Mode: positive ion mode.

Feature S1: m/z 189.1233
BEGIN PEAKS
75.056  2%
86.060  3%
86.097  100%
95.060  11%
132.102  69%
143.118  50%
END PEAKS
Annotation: Ion C8H17N2O3+, likely [M+H]+ of C8H16N2O3; structure open. Likely class: Carboxylic acids and derivatives. Retention 0.6 min.
Peak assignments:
  m/z 143.118 C7H15N2O+ (loss of CH2O2)
  m/z 132.102 C6H14NO2+ (loss of C2H3NO)
  m/z 95.060 C5H7N2+ (loss of C3H10O3)
  m/z 86.097 C5H12N+
Ranked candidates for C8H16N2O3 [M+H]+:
  Gly-Ile, CCC(C)C(NC(=O)CN)C(=O)O, p=16%
  Gly-Leu, CC(C)CC(NC(=O)CN)C(=O)O, p=12%
  not listed, p=72%

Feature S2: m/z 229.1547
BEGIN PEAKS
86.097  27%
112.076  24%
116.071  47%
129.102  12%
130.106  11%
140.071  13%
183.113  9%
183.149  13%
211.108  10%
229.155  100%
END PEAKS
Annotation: Ion C11H21N2O3+, likely [M+H]+ of C11H20N2O3; structure open. Likely class: Carboxylic acids and derivatives. Retention 0.6 min.
Peak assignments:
  m/z 229.155 C11H21N2O3+ precursor
  m/z 183.149 C10H19N2O+ (loss of CH2O2)
  m/z 183.113 C9H15N2O2+ (loss of C2H6O)
  m/z 140.071 C7H10NO2+ (loss of C4H11NO)
  m/z 129.102 C6H13N2O+
  m/z 116.071 C5H10NO2+
  m/z 112.076 C6H10NO+
  m/z 86.097 C5H12N+
Ranked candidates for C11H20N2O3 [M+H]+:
  Leucylproline, CC(C)CC(N)C(=O)N1CCCC1C(=O)O, p=5%
  Pro-ile, CCC(C)C(NC(=O)C1CCCN1)C(=O)O, p=4%
  H-Ile-Pro-OH, CCC(C)C(N)C(=O)N1CCCC1C(=O)O, p=4%
  not listed, p=87%

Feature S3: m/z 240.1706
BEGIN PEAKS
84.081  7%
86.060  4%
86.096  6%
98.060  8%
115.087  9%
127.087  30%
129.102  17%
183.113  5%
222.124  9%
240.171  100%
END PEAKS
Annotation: Best ion formula, uncertain: C12H22N3O2+. Retention 0.6 min.
Peak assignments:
  m/z 240.171 C12H22N3O2+ precursor
  m/z 183.113 C9H15N2O2+ (loss of C3H7N)
  m/z 129.102 C6H13N2O+
  m/z 127.087 C6H11N2O+
  m/z 115.087 C5H11N2O+
  m/z 98.060 C5H8NO+
  m/z 86.096 C5H12N+
  m/z 86.060 C4H8NO+
  m/z 84.081 C5H10N+

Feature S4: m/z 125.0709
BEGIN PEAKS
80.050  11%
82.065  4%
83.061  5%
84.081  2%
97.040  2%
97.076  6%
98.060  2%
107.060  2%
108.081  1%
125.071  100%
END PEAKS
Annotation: Ion C6H9N2O+, likely [M+H]+ of C6H8N2O; structure open. Retention 0.6 min.
Peak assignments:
  m/z 125.071 C6H9N2O+ precursor
  m/z 107.060 C6H7N2+ (loss of H2O)
  m/z 98.060 C5H8NO+ (loss of HCN)
  m/z 97.076 C5H9N2+ (loss of CO)
  m/z 97.040 C4H5N2O+ (loss of C2H4)
  m/z 83.061 C4H7N2+ (loss of C2H2O)
  m/z 82.065 C5H8N+ (loss of HNCO)
  m/z 80.050 C5H6N+ (loss of CH3NO)

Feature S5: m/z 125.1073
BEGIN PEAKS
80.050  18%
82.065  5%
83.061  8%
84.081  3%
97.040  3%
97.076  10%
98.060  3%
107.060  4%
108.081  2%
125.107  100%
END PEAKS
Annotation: The ion is C7H13N2+. Retention 0.6 min.
Peak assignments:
  m/z 125.107 C7H13N2+ precursor
  m/z 108.081 C7H10N+ (loss of NH3)
  m/z 97.076 C5H9N2+ (loss of C2H4)
  m/z 84.081 C5H10N+ (loss of C2H3N)
  m/z 83.061 C4H7N2+ (loss of C3H6)
  m/z 82.065 C5H8N+ (loss of C2H5N)
  m/z 80.050 C5H6N+ (loss of C2H7N)

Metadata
Organism: Homo sapiens
MS platform: Q Exactive
Study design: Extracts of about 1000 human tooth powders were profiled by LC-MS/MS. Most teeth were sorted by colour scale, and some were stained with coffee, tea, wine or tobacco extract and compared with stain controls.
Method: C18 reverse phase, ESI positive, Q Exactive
Extract: methanol-water (1:1)
Material: tooth powder
Clinical group: no disease reported
Data set: phase2 1000 teeth
